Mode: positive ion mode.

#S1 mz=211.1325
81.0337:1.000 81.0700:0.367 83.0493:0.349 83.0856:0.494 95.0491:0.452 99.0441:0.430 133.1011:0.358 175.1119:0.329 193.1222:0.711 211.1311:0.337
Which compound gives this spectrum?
Fragments: 193.1222 C12H17O2+, 83.0856 C6H11+, 81.0337 C5H5O+. The ion is C12H19O3+. Retention time: 4.0 min.

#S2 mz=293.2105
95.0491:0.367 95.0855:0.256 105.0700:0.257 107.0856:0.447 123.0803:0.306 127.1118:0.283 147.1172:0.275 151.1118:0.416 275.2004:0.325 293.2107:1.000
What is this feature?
Peaks explained: 151.1118 C10H15O+, 107.0856 C8H11+, 95.0491 C6H7O+. The ion is C18H29O3+. Retention time: 4.1 min.

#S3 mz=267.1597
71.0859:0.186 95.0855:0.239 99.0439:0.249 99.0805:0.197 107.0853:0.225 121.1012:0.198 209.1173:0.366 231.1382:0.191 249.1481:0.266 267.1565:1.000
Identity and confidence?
No confident match or formula. Retention time: 4.1 min.

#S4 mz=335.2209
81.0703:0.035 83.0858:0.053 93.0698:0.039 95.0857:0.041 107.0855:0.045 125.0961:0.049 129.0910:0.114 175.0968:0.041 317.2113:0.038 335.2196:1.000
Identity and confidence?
Unassigned. Retention time: 4.1 min.

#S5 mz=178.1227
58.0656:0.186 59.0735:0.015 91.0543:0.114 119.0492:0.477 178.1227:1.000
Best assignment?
Fragment formulas: 119.0492 C8H7O+, 91.0543 C7H7+, 58.0656 C3H8N+. The ion is C11H16NO+. Likely class: Benzene and substituted derivatives. Retention time: 4.2 min.
Candidates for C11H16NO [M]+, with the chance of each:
0.31 (3-formylphenyl)methyl-trimethylazanium, C[N+](C)(C)Cc1cccc(C=O)c1
0.27 (2-formylphenyl)methyl-trimethylazanium, C[N+](C)(C)Cc1ccccc1C=O
0.16 trimethyl(phenacyl)azanium, C[N+](C)(C)CC(=O)c1ccccc1
0.04 (4-formylphenyl)methyl-trimethylazanium, C[N+](C)(C)Cc1ccc(C=O)cc1
0.22 other

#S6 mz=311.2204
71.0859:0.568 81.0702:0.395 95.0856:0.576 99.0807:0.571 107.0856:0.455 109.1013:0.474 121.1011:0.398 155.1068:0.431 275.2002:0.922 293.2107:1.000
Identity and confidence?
Fragments: 293.2107 C18H29O3+, 275.2002 C18H27O2+, 95.0856 C7H11+. The ion is C18H31O4+. Retention time: 4.2 min.

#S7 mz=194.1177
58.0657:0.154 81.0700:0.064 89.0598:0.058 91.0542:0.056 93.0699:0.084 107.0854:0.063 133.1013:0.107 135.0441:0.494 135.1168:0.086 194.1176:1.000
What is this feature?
The ion is C11H16NO2+. Retention time: 4.2 min.

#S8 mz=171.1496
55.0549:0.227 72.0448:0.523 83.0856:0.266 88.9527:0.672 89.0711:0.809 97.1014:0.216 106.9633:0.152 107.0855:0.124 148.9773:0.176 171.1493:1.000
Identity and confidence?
The ion is C9H19N2O+. Retention time: 4.3 min.
Candidates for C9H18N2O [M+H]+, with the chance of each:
0.36 3-Cyclohexyl-1,1-dimethylurea, CN(C)C(=O)NC1CCCCC1
0.64 other

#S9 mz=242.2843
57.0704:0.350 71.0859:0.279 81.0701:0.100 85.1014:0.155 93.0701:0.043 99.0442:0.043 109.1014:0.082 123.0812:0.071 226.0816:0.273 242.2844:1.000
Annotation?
Peaks explained: 85.1014 C6H13+, 71.0859 C5H11+, 57.0704 C4H9+. The ion is C16H36N+. Retention time: 4.3 min.

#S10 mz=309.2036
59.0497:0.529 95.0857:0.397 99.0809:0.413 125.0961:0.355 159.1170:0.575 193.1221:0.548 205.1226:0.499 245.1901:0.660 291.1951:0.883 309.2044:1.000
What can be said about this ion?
Main product ions: 291.1951 C18H27O3+, 245.1901 C17H25O+, 159.1170 C12H15+. The ion is C18H29O4+. Retention time: 4.4 min.

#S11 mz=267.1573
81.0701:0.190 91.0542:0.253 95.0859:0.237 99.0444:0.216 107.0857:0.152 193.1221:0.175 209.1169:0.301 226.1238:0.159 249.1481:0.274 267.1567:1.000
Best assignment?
Unassigned. Retention time: 4.4 min.

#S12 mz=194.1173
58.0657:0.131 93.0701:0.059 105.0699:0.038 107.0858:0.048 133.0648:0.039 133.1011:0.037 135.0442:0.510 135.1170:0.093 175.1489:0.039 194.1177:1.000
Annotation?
Fragment formulas: 135.1170 C10H15+, 135.0442 C8H7O2+, 133.0648 C9H9O+, 107.0858 C8H11+, 93.0701 C7H9+, 58.0657 C3H8N+. The ion is C11H16NO2+. Retention time: 4.4 min.
Candidates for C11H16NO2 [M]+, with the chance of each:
0.30 (4-carboxyphenyl)methyl-trimethylazanium, C[N+](C)(C)Cc1ccc(C(=O)O)cc1
0.70 other

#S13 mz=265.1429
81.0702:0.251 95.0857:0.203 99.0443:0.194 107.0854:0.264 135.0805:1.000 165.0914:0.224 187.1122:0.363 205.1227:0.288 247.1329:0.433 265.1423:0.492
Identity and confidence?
The ion is C15H21O4+. Retention time: 4.5 min.

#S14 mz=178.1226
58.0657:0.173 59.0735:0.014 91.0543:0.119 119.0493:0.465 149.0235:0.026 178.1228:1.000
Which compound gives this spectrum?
The ion is C11H16NO+. Likely class: Benzene and substituted derivatives. Retention time: 4.6 min.
Candidates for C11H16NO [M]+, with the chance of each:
0.31 (3-formylphenyl)methyl-trimethylazanium, C[N+](C)(C)Cc1cccc(C=O)c1
0.27 (2-formylphenyl)methyl-trimethylazanium, C[N+](C)(C)Cc1ccccc1C=O
0.16 trimethyl(phenacyl)azanium, C[N+](C)(C)CC(=O)c1ccccc1
0.04 (4-formylphenyl)methyl-trimethylazanium, C[N+](C)(C)Cc1ccc(C=O)cc1
0.22 other

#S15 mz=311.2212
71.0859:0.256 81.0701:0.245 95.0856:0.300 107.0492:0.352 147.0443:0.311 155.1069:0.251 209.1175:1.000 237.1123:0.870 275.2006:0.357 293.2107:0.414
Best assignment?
Fragments: 293.2107 C18H29O3+, 275.2006 C18H27O2+, 209.1175 C12H17O3+, 107.0492 C7H7O+. The ion is C18H31O4+. Retention time: 4.6 min.

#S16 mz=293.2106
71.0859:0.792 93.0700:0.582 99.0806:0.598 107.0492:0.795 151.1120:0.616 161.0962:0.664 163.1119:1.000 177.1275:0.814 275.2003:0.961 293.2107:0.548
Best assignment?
Fragments: 275.2003 C18H27O2+, 177.1275 C12H17O+, 163.1119 C11H15O+, 107.0492 C7H7O+. The ion is C18H29O3+. Retention time: 4.6 min.

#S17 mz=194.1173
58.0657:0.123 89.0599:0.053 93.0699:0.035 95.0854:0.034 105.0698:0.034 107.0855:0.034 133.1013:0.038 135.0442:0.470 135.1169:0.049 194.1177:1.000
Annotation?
Fragment formulas: 135.1169 C10H15+, 135.0442 C8H7O2+, 133.1013 C10H13+, 105.0698 C8H9+, 93.0699 C7H9+, 58.0657 C3H8N+. The ion is C11H16NO2+. Retention time: 4.6 min.

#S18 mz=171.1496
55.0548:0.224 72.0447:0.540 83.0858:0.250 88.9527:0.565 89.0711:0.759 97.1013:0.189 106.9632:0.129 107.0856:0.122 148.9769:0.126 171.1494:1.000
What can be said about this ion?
Assigned ions: 107.0856 C8H11+, 97.1013 C7H13+, 89.0711 C3H9N2O+, 83.0858 C6H11+, 72.0447 C3H6NO+, 55.0548 C4H7+. The ion is C9H19N2O+. Retention time: 4.6 min.
Candidates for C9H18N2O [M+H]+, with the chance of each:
0.36 3-Cyclohexyl-1,1-dimethylurea, CN(C)C(=O)NC1CCCCC1
0.64 other

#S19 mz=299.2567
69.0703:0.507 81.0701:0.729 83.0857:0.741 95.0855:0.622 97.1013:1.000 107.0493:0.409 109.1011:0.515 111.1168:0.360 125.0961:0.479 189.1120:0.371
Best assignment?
Peaks explained: 97.1013 C7H13+, 83.0857 C6H11+, 81.0701 C6H9+. The ion is C18H35O3+. Retention time: 4.7 min.

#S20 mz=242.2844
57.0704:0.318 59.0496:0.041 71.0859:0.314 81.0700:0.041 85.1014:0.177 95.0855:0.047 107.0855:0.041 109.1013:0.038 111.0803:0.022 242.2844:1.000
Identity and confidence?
Main product ions: 85.1014 C6H13+, 71.0859 C5H11+, 57.0704 C4H9+. The ion is C16H36N+. Likely class: Organonitrogen compounds. Retention time: 4.7 min.

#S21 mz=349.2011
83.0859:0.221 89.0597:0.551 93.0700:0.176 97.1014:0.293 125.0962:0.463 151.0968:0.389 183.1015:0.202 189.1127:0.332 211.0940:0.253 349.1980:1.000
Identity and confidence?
Unassigned. Retention time: 4.7 min.

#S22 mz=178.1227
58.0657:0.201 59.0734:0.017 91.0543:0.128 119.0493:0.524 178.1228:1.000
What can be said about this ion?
The ion is C11H16NO+. Likely class: Benzene and substituted derivatives. Retention time: 4.7 min.
Candidates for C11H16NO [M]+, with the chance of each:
0.31 (3-formylphenyl)methyl-trimethylazanium, C[N+](C)(C)Cc1cccc(C=O)c1
0.27 (2-formylphenyl)methyl-trimethylazanium, C[N+](C)(C)Cc1ccccc1C=O
0.16 trimethyl(phenacyl)azanium, C[N+](C)(C)CC(=O)c1ccccc1
0.04 (4-formylphenyl)methyl-trimethylazanium, C[N+](C)(C)Cc1ccc(C=O)cc1
0.22 other

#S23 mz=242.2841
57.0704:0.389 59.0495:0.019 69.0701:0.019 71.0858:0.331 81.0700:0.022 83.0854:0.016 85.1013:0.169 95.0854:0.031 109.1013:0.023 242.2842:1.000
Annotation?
The ion is C16H36N+. Likely class: Organonitrogen compounds. Retention time: 4.9 min.

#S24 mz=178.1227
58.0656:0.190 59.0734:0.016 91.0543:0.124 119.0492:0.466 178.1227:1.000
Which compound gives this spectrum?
The ion is C11H16NO+. Retention time: 4.9 min.
Candidates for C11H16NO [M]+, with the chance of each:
0.31 (3-formylphenyl)methyl-trimethylazanium, C[N+](C)(C)Cc1cccc(C=O)c1
0.27 (2-formylphenyl)methyl-trimethylazanium, C[N+](C)(C)Cc1ccccc1C=O
0.16 trimethyl(phenacyl)azanium, C[N+](C)(C)CC(=O)c1ccccc1
0.04 (4-formylphenyl)methyl-trimethylazanium, C[N+](C)(C)Cc1ccc(C=O)cc1
0.22 other

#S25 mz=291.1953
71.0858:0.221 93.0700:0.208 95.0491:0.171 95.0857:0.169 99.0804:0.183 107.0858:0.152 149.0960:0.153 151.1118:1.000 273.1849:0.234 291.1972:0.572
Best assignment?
The ion is C18H27O3+. Retention time: 5.0 min.

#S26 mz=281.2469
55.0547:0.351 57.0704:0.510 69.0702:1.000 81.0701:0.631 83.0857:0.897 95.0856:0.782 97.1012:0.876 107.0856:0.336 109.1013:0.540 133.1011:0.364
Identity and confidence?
Assigned ions: 97.1012 C7H13+, 95.0856 C7H11+, 83.0857 C6H11+, 69.0702 C5H9+. The ion is C18H33O2+. Likely class: Fatty Acyls. Retention time: 5.0 min.

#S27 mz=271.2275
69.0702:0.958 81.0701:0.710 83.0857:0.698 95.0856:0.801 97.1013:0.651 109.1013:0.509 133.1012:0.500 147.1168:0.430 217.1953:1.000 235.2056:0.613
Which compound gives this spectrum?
Assigned ions: 217.1953 C16H25+, 69.0702 C5H9+. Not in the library, but it fragments like 16-hydroxypalmitic acid (O=C(O)CCCCCCCCCCCCCCCO) offset by -2.0157 = -H2. Likely C16H30O3, observed as [M+H]+. Most simply two fewer hydrogens (one more ring or double bond), position undetermined. The formula is firmer than the structure. Retention time: 5.0 min.

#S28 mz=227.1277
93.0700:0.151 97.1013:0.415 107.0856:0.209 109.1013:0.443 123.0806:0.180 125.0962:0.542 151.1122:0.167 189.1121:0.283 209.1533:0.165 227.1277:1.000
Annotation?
The ion is C12H19O4+. Possibly formed in the source. Retention time: 5.0 min.

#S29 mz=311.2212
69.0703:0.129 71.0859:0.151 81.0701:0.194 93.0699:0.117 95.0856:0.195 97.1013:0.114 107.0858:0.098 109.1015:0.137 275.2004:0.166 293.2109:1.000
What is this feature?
The ion is C18H31O4+. Retention time: 5.1 min.

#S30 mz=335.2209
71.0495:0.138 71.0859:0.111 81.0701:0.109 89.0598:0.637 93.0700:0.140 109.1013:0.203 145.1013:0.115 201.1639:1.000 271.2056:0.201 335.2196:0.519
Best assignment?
Unknown. Retention time: 5.1 min.

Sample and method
Source: Homo sapiens
Instrument: Q Exactive
Extract: ethanol-water (9:1)
Method: C18 positive ESI, Q Exactive
Clinical group: healthy
Material: anal region
Dataset: Amerindians UrbanizationGradient
Keywords: feces, urine, skin, urban
